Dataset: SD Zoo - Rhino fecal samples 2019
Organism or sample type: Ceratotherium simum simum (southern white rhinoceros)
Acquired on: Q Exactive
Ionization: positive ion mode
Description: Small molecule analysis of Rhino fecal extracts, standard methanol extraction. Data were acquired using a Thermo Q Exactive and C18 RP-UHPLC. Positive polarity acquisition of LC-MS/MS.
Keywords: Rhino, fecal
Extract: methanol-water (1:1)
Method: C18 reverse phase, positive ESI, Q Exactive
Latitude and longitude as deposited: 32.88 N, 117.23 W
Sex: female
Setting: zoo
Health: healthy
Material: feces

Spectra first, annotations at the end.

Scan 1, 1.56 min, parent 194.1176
{"peaks": [[58.066, 1617, "C3H8N+ (loss of C8H8O2)"], [64.978, 202], [84.960, 719], [107.049, 293, "C7H7O+ (loss of C4H9NO)"], [135.044, 6196, "C8H7O2+ (loss of C3H9N)"], [136.047, 393], [188.925, 188], [194.118, 10000, "precursor"]]}
Scan 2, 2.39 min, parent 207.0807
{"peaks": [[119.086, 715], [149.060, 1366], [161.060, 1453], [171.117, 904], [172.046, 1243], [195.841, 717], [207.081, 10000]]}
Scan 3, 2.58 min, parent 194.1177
{"peaks": [[56.965, 194], [58.066, 1719, "C3H8N+ (loss of C8H8O2)"], [64.978, 175], [84.960, 881], [107.049, 433, "C7H7O+ (loss of C4H9NO)"], [107.085, 282, "C8H11+ (loss of C3H5NO2)"], [133.101, 588, "C10H13+ (loss of CH3NO2)"], [135.044, 5732, "C8H7O2+ (loss of C3H9N)"], [135.080, 205], [136.047, 292], [139.075, 204], [166.123, 228], [194.117, 10000, "precursor"]]}
Scan 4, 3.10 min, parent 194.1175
{"peaks": [[56.965, 278], [58.066, 2139, "C3H8N+ (loss of C8H8O2)"], [67.054, 214], [81.070, 553, "C6H9+ (loss of C5H7NO2)"], [84.960, 808], [91.054, 220], [93.070, 314, "C7H9+ (loss of C4H7NO2)"], [95.086, 410, "C7H11+ (loss of C4H5NO2)"], [102.970, 197], [107.049, 311, "C7H7O+ (loss of C4H9NO)"], [107.086, 307, "C8H11+ (loss of C3H5NO2)"], [121.101, 210], [133.101, 421, "C10H13+ (loss of CH3NO2)"], [135.044, 6470, "C8H7O2+ (loss of C3H9N)"], [135.117, 1000, "C10H15+ (loss of CHNO2)"], [137.096, 498, "C9H13O+ (loss of C2H3NO)"], [159.116, 235], [171.037, 206], [172.046, 202], [177.128, 634], [194.118, 10000, "precursor"]]}
Scan 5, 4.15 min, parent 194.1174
{"peaks": [[56.965, 387], [58.066, 1777, "C3H8N+ (loss of C8H8O2)"], [81.034, 168], [81.070, 325, "C6H9+ (loss of C5H7NO2)"], [84.960, 882], [91.868, 182], [93.070, 238, "C7H9+ (loss of C4H7NO2)"], [95.086, 201], [105.070, 193], [107.049, 408, "C7H7O+ (loss of C4H9NO)"], [107.086, 193], [109.044, 165], [119.085, 331, "C9H11+ (loss of C2H5NO2)"], [134.163, 163], [135.044, 5303, "C8H7O2+ (loss of C3H9N)"], [136.048, 194], [153.055, 454], [171.033, 598], [189.043, 910], [194.118, 10000, "precursor"]]}

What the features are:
1 (194.1176): The ion is C11H16NO2+. Confidence 1.00.
Chance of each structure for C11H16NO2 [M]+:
(4-carboxyphenyl)methyl-trimethylazanium, C[N+](C)(C)Cc1ccc(C(=O)O)cc1 32%
(3-carboxyphenyl)methyl-trimethylazanium, C[N+](C)(C)Cc1cccc(C(=O)O)c1 5%
not listed 63%
2 (207.0807): Unknown.
3 (194.1177): The ion is C11H16NO2+. Confidence 1.00.
Chance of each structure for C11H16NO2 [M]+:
(4-carboxyphenyl)methyl-trimethylazanium, C[N+](C)(C)Cc1ccc(C(=O)O)cc1 31%
(3-carboxyphenyl)methyl-trimethylazanium, C[N+](C)(C)Cc1cccc(C(=O)O)c1 5%
not listed 64%
4 (194.1175): The ion is C11H16NO2+.
Chance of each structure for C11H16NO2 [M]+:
(4-carboxyphenyl)methyl-trimethylazanium, C[N+](C)(C)Cc1ccc(C(=O)O)cc1 30%
not listed 70%
5 (194.1174): The ion is C11H16NO2+.
Chance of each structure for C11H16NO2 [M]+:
(4-carboxyphenyl)methyl-trimethylazanium, C[N+](C)(C)Cc1ccc(C(=O)O)cc1 30%
(3-carboxyphenyl)methyl-trimethylazanium, C[N+](C)(C)Cc1cccc(C(=O)O)c1 5%
not listed 65%
